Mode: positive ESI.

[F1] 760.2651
>10% | 85.029 [C4H5O2+]	273.076 [C15H13O5+]	274.079
<10% | 129.056	147.046	153.020	195.032	263.055 [C13H11O6+]	315.086 [C17H15O6+]	339.086 [C19H15O6+]
Interpretation: Likely formula C33H42O19 ([M+NH4]+, ion C33H46NO19+). Likely class: Flavonoids. Estimated probability 0.95. Eluted at 2.2 min.
Structure candidates for C33H42O19 [M+NH4]+, most likely first: 0.16 CC1OC(OCC2OC(Oc3cc(O)c4c(c3)OC(c3ccc(OC5OC(CO)C(O)C(O)C5O)cc3)CC4=O)C(O)C(O)C2O)C(O)C(O)C1O | 0.11 CC1OC(OC2C(Oc3cc(O)c4c(c3)OC(c3ccc(O)cc3)CC4=O)OC(CO)C(O)C2O)C(O)C(O)C1OC1OC(CO)C(O)C(O)C1O | 0.09 CC1OC(OC2C(Oc3cc(O)c4c(c3)OC(c3ccc(OC5OC(CO)C(O)C(O)C5O)cc3)CC4=O)OC(CO)C(O)C2O)C(O)C(O)C1O | 0.64 not listed

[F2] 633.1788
>10% | 331.100 [C12H20NaO9+]	633.179 [precursor]
<10% | 175.000 [C7H4NaO4+]	307.151	325.068 [C16H14NaO6+]	332.103	337.053 [C13H14NaO9+]	483.111 [C19H24NaO13+]	484.114	487.120 [C22H24NaO11+]
Interpretation: Level 2: Hesperidin | C28H34O15 | [M+Na]+ | COc1ccc(C2CC(=O)c3c(O)cc(OC4OC(COC5OC(C)C(O)C(O)C5O)C(O)C(O)C4O)cc3O2)cc1O Isomers are not excluded. (Flavonoids). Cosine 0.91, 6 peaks. Eluted at 2.8 min.

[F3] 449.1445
>10% | 85.029 [C4H5O2+]	153.018 [C7H5O4+]	177.055 [C10H9O3+]	195.029 [C9H7O5+]	219.029 [C11H7O5+]	245.044 [C13H9O5+]	263.055 [C13H11O6+]	264.058	303.085 [C16H15O6+]	413.123 [C22H21O8+ (2 H2O lost)]
Interpretation: The ion is C22H25O10+. Likely class: Flavonoids. Estimated probability 1.00. Eluted at 2.8 min.

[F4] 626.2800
>10% | 97.029 [C5H5O2+]	107.050 [C7H7O+]	115.039 [C5H7O3+]	133.050 [C5H9O4+]	133.065 [C9H9O+]	181.050 [C9H9O4+]	184.074 [C9H12O4+•]	279.138 [C19H19O2+]	297.148 [C19H21O3+]	298.152
Interpretation: Likely formula C30H40O13 ([M+NH4]+, ion C30H44NO13+). Likely class: Lignan glycosides. Estimated probability 0.96. Eluted at 2.9 min.

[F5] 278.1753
>10% | 120.081 [C8H10N+]	211.075	225.091	232.170 [C15H22NO+ (CH2O2 lost)]	233.173	237.091	278.175 [precursor]
<10% | 107.049 [C7H7O+]	135.081	214.159 [C15H20N+ (CH2O2 + H2O lost)]
Interpretation: Likely formula C16H23NO3 ([M+H]+, ion C16H24NO3+). Likely class: Carboxylic acids and derivatives. Estimated probability 0.99. Eluted at 3.1 min.

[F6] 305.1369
>10% | 305.136 [precursor]
<10% | 81.070 [C6H9+]	95.050 [C6H7O+]	95.086 [C7H11+]	99.045 [C5H7O2+]	107.087	109.065 [C7H9O+]	123.081	135.080	287.169
Interpretation: Likely formula C15H22O5 ([M+Na]+, ion C15H22NaO5+). Estimated probability 0.93. Eluted at 3.1 min.

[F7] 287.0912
>10% | 153.018 [C7H5O4+]	161.060 [C10H9O2+]	171.029 [C7H7O5+]	287.091 [precursor]
<10% | 95.086	133.065 [C9H9O+]	135.080	137.060 [C8H9O2+]	154.021	162.063
Interpretation: [M+H]+ of C16H14O5. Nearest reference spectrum isosakuranetin, Oc1cc(O)c2c(c1)OC(c1ccc(OC)cc1)CC2=O; the fit is partial, so an isomer is as likely. Compound class: Phenylpropanoids and polyketides / Flavonoids. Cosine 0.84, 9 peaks. Eluted at 3.3 min.

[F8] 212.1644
>10% | 81.070 [C6H9+]	83.086 [C6H11+]	93.070 [C7H9+]	107.086 [C8H11+]	121.101 [C9H13+ (C3H9NO2 lost)]	137.096 [C9H13O+ (C3H9NO lost)]	149.132 [C11H17+ (CH5NO2 lost)]	166.159 [C11H20N+ (CH2O2 lost)]	169.086	212.164 [precursor]
Interpretation: The ion is C12H22NO2+. Estimated probability 1.00. Eluted at 3.4 min.

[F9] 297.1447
>10% | 107.050 [C7H7O+]	133.065 [C9H9O+]	134.068
<10% | 95.086 [C7H11+]	105.070 [C8H9+]	109.065 [C7H9O+]	111.081 [C7H11O+]	123.081	191.107 [C12H15O2+]	210.121
Interpretation: Best formula C14H20N2O5 as [M+H]+; not identified further. Eluted at 3.4 min.

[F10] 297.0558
>10% | 109.076 [C6H9N2+]	158.976 [C7H5Cl2+]	160.973	176.039 [C11H9Cl+•]	200.987 [C9H7Cl2O+ (C5H8N2 lost)]	255.008 [C11H9Cl2N2O+ (C3H6 lost)]	297.055 [precursor]
<10% | 172.992 [C8H7Cl2+]	202.984	257.005
Interpretation: C14H14Cl2N2O, seen as [M+H]+; assigned to imazalil, C=CCOC(Cn1ccnc1)c1ccc(Cl)cc1Cl. Likely class: Benzene and substituted derivatives. Estimated probability 1.00. Eluted at 3.7 min.
Structure candidates for C14H14Cl2N2O [M+H]+, most likely first: 1.00 imazalil, C=CCOC(Cn1ccnc1)c1ccc(Cl)cc1Cl | 0.00 not listed

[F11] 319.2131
>10% | 83.050 [C5H7O+]	101.060 [C5H9O2+]	111.044 [C6H7O2+]	129.055 [C6H9O3+]	147.065 [C6H11O4+]	197.117	215.128 [C11H19O4+]	216.131	301.201 [C16H29O5+ (H2O lost)]	302.204
Interpretation: Likely formula C16H30O6 ([M+H]+, ion C16H31O6+). Likely class: Fatty Acyls. Estimated probability 0.98. Eluted at 3.8 min.
Structure candidates for C16H30O6 [M+H]+, most likely first: 0.21 bis(3-hydroxy-2,2-dimethylpropyl) hexanedioate, CC(C)(CO)COC(=O)CCCCC(=O)OCC(C)(C)CO | 0.05 bis(5-hydroxypentyl) hexanedioate, O=C(CCCCC(=O)OCCCCCO)OCCCCCO | 0.74 not listed

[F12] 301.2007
>10% | 83.050 [C5H7O+]	101.060 [C5H9O2+]	111.044 [C6H7O2+]	129.055 [C6H9O3+]	137.060 [C8H9O2+]	147.065 [C6H11O4+]	181.064	241.086	261.110	301.201 [precursor]
Interpretation: The ion is C16H29O5+. Estimated probability 0.97. Eluted at 3.8 min.

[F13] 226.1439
>10% | 81.070 [C6H9+]	97.102 [C7H13+]	107.086 [C8H11+]	109.102 [C8H13+]	110.062	125.096	156.065 [C7H10NO3+ (C5H10 lost)]	180.138 [C11H18NO+ (CH2O2 lost)]	189.112	226.144 [precursor]
Interpretation: Likely formula C12H19NO3 ([M+H]+, ion C12H20NO3+). Estimated probability 0.87. Eluted at 4.0 min.

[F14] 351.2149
>10% | 95.086 [C7H11+]	351.214 [precursor]
<10% | 93.070 [C7H9+]	99.045 [C5H7O2+]	107.086 [C8H11+]	109.065 [C7H9O+]	119.086 [C9H11+]	123.081	125.096	333.211
Interpretation: The ion is C18H32NaO5+. This ion alone may not settle the call. Estimated probability 0.96. Eluted at 4.0 min.

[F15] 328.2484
>10% | 76.040 [C2H6NO2+]	81.071 [C6H9+]	83.086 [C6H11+]	95.086 [C7H11+]	97.102 [C7H13+]	107.086 [C8H11+]	109.102 [C8H13+]	127.112 [C8H15O+]	271.226 [C16H31O3+ (C2H3NO lost)]	293.215
Interpretation: The ion is C18H34NO4+. Likely class: Carboxylic acids and derivatives. Estimated probability 1.00. Eluted at 4.0 min.

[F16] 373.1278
>10% | 211.060 [C10H11O5+]	373.127 [precursor]
<10% | 107.086	123.081	125.096	183.102 [C10H15O3+]	191.070 [C11H11O3+]	196.037	311.185	343.081 [C18H15O7+ (C2H6 lost)]
Interpretation: The ion is C20H21O7+. Estimated probability 0.92. Eluted at 4.2 min.

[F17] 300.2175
>10% | 81.070 [C6H9+]	95.086 [C7H11+]	101.060 [C5H9O2+]	107.086 [C8H11+]	109.102 [C8H13+]	111.044 [C6H7O2+]	129.055 [C6H9O3+]	135.117 [C10H15+]	226.216 [C14H28NO+ (C2H2O3 lost)]	243.195 [C14H27O3+ (C2H3NO lost)]
Interpretation: The ion is C16H30NO4+. Estimated probability 0.99. Eluted at 4.2 min.

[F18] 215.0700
>10% | 105.034 [C7H5O+]	137.023 [C7H5O3+ (C6H6 lost)]	215.070 [precursor]
<10% | 95.050	106.037	138.027	159.020
Interpretation: The ion is C13H11O3+. Likely class: Benzene and substituted derivatives. Estimated probability 1.00. Eluted at 4.3 min.

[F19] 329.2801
>10% | 84.081 [C5H10N+]	130.086 [C6H12NO2+]	177.164 [C13H21+]	266.248 [C17H32NO+ (CH5NO2 lost)]	329.280 [precursor]
<10% | 81.071 [C6H9+]	95.086 [C7H11+]	138.128 [C9H16N+]	147.113 [C6H15N2O2+]	240.232 [C15H30NO+ (C3H7NO2 lost)]
Interpretation: Likely formula C18H36N2O3 ([M+H]+, ion C18H37N2O3+). Likely class: Carboxylic acids and derivatives. Estimated probability 0.88. Eluted at 4.3 min.
Structure candidates for C18H36N2O3 [M+H]+, most likely first: 0.26 Lauroyl Lysine, CCCCCCCCCCCC(=O)NCCCCC(N)C(=O)O | 0.08 Lys-C12:0, CCCCCCCCCCCC(=O)NC(CCCCN)C(=O)O | 0.66 not listed

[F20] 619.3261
>10% | 97.102 [C7H13+]	123.081	125.096	151.075 [C9H11O2+]	189.112 [C9H17O4+]	227.128 [C12H19O4+]	245.138 [C12H21O5+]	397.224 [C21H33O7+]	413.217 [C21H33O8+]	415.233 [C21H35O8+]
Interpretation: Level 4: C37H46O8 | [M+H]+. Eluted at 4.4 min.

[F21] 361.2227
>10% | 101.060 [C5H9O2+]	111.044 [C6H7O2+]	129.055 [C6H9O3+]	129.091 [C7H13O2+]	147.065 [C6H11O4+]	215.128 [C11H19O4+]
<10% | 130.094	226.216	301.201	343.212 [C18H31O6+ (H2O lost)]
Interpretation: Likely formula C18H32O7 ([M+H]+, ion C18H33O7+). This ion alone may not settle the call. Estimated probability 0.71. Eluted at 4.6 min.

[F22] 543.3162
>10% | 83.086 [C6H11+]	97.102 [C7H13+]	101.060 [C5H9O2+]	107.086 [C8H11+]	111.081 [C7H11O+]	125.096	175.099	189.112 [C9H17O4+]	227.128 [C12H19O4+]	543.323 [precursor]
Interpretation: Best ion formula, uncertain: C28H47O10+. Estimated probability 0.88. Eluted at 4.7 min.

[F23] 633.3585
>10% | 97.102 [C7H13+]	107.086 [C8H11+]	109.102 [C8H13+]	125.096	189.112 [C9H17O4+]	227.128 [C12H19O4+]	415.233 [C21H35O8+]	427.233 [C22H35O8+]	445.243 [C22H37O9+]	633.367 [precursor]
Interpretation: The ion is C30H53N2O12+. This ion alone may not settle the call. Estimated probability 0.93. Eluted at 4.7 min.

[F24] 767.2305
>10% | 365.063 [C18H14NaO7+]	380.086 [C19H17NaO7+•]	395.110 [C20H20NaO7+]	396.113
<10% | 366.066	381.090	397.115
Interpretation: The ion is C40H40NaO14+. Likely class: Flavonoids. Estimated probability 1.00. Eluted at 4.7 min.

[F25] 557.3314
>10% | 83.086 [C6H11+]	97.102 [C7H13+]	107.086 [C8H11+]	125.096	153.091 [C9H13O2+]	189.112 [C9H17O4+]	227.128 [C12H19O4+]	369.227 [C20H33O6+]	539.321 [C29H47O9+ (H2O lost)]	557.331 [precursor]
Interpretation: Precursor ion composition C29H49O10+; no structure assigned. Eluted at 4.8 min.

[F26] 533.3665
>10% | 149.060 [C9H9O2+]	533.366 [precursor]
<10% | 85.102 [C6H13+]	87.045 [C4H7O2+]	89.060 [C4H9O2+]	105.034 [C7H5O+]	121.065 [C8H9O+]	133.086 [C6H13O3+]	150.063	193.086 [C11H13O3+]
Interpretation: Likely formula C26H54O9 ([M+Na]+, ion C26H54NaO9+). Likely class: Organooxygen compounds. This ion alone may not settle the call. Estimated probability 0.92. Eluted at 5.2 min.

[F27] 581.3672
>10% | 89.060 [C4H9O2+]	581.366 [precursor]
<10% | 85.102 [C6H13+]	87.045 [C4H7O2+]	95.086 [C7H11+]	107.086 [C8H11+]	109.101 [C8H13+]	121.065 [C8H9O+]	133.086 [C6H13O3+]	177.112 [C8H17O4+]
Interpretation: Likely formula C30H54O9 ([M+Na]+, ion C30H54NaO9+). This ion alone may not settle the call. Estimated probability 0.90. Eluted at 5.3 min.

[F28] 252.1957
>10% | 81.070 [C6H9+]	95.086 [C7H11+]	109.102 [C8H13+]	138.128 [C9H16N+]	150.130	206.190 [C14H24N+ (CH2O2 lost)]	252.196 [precursor]
<10% | 83.086 [C6H11+]	97.102 [C7H13+]	123.117 [C9H15+]
Interpretation: The ion is C15H26NO2+. Estimated probability 1.00. Eluted at 5.3 min.

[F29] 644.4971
>10% | 85.102 [C6H13+]	89.060 [C4H9O2+]	133.086 [C6H13O3+]	177.112 [C8H17O4+]
<10% | 87.045 [C4H7O2+]	95.086 [C7H11+]	97.102 [C7H13+]	117.091 [C6H13O2+]	125.096	257.247 [C16H33O2+]
Interpretation: The ion is C32H70NO11+. Likely class: Organooxygen compounds. Estimated probability 0.99. Eluted at 5.5 min.

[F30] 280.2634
>10% | 81.071 [C6H9+]	83.086 [C6H11+]	95.086 [C7H11+]	97.102 [C7H13+]	109.102 [C8H13+]	123.117 [C9H15+]	133.101 [C10H13+]	245.226 [C18H29+ (H2O + NH3 lost)]	263.237 [C18H31O+ (NH3 lost)]	280.263 [precursor]
Interpretation: The ion is C18H34NO+. Likely class: Fatty Acyls. Estimated probability 0.99. Eluted at 5.6 min.

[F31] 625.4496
>10% | 81.070 [C6H9+]	89.060	95.086 [C7H11+]	107.086 [C8H11+]	109.101 [C8H13+]	121.101 [C9H13+]	137.133 [C10H17+]	229.159 [C16H21O+]	419.331 [C30H43O+]	437.342 [C30H45O2+]
Interpretation: The ion is C39H61O6+. Estimated probability 0.93. Eluted at 5.7 min.

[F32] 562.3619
>10% | 85.102 [C6H13+]	89.060 [C4H9O2+]	133.086 [C6H13O3+]	177.112 [C8H17O4+]	283.175 [C12H27O7+]	283.263 [C18H35O2+]	465.379 [C25H53O7+ (H3NO3S lost)]	466.382
<10% | 271.263 [C17H35O2+]	482.405
Interpretation: Likely formula C25H52O10S ([M+NH4]+, ion C25H56NO10S+). Likely class: Organic sulfuric acids and derivatives. Estimated probability 0.90. Eluted at 5.7 min.
Structure candidates for C25H52O10S [M+NH4]+, most likely first: 0.47 CCCCCCCCCCCCCOCCOCCOCCOCCOCCOCCOS(=O)(=O)O | 0.53 not listed

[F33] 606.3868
>10% | 85.102 [C6H13+]	89.060 [C4H9O2+]	133.086 [C6H13O3+]	177.112 [C8H17O4+]	283.263 [C18H35O2+]	327.201 [C14H31O8+]	509.405 [C27H57O8+ (H3NO3S lost)]	510.408	526.431
<10% | 271.263 [C17H35O2+]
Interpretation: Likely formula C27H56O11S ([M+NH4]+, ion C27H60NO11S+). Estimated probability 0.90. Eluted at 5.7 min.
Structure candidates for C27H56O11S [M+NH4]+, most likely first: 0.47 CCCCCCCCCCCCCOCCOCCOCCOCCOCCOCCOCCOS(=O)(=O)O | 0.53 not listed

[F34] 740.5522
>10% | 89.060 [C4H9O2+]	133.086 [C6H13O3+]	309.279 [C20H37O2+]	310.282
<10% | 81.071	87.045 [C4H7O2+]	95.086 [C7H11+]	177.112 [C8H17O4+]	283.263 [C18H35O2+]	309.246
Interpretation: Likely formula C38H74O12 ([M+NH4]+, ion C38H78NO12+). Likely class: Fatty Acyls. Estimated probability 0.97. Eluted at 5.9 min.
Structure candidates for C38H74O12 [M+NH4]+, most likely first: 0.22 CCCCCCCCC=CCCCCCCCC(=O)OCCOCCOCCOCCOCCOCCOCCOCCOCCOCCO (in silico) | 0.78 not listed

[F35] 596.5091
>10% | 85.102 [C6H13+]	89.060	133.086	177.112
<10% | 87.045 [C4H7O2+]	97.102 [C7H13+]	111.117 [C8H15+]	117.091 [C6H13O2+]	327.201 [C14H31O8+]	579.484 [C32H67O8+ (NH3 lost)]
Interpretation: Likely formula C32H66O8 ([M+NH4]+, ion C32H70NO8+). Likely class: Organooxygen compounds. Estimated probability 0.96. Eluted at 6.3 min.
Structure candidates for C32H66O8 [M+NH4]+, most likely first: 0.51 CCCCCCCCCCCCCCCCCCOCCOCCOCCOCCOCCOCCOCCO | 0.49 not listed

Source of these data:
Listed for the study as a whole: Homo sapiens, environmental samples
Mass spectrometer: Orbitrap (Q-Exactive)
Study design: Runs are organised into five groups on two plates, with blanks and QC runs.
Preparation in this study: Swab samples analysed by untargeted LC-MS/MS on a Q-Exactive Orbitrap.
Material: swab
MassIVE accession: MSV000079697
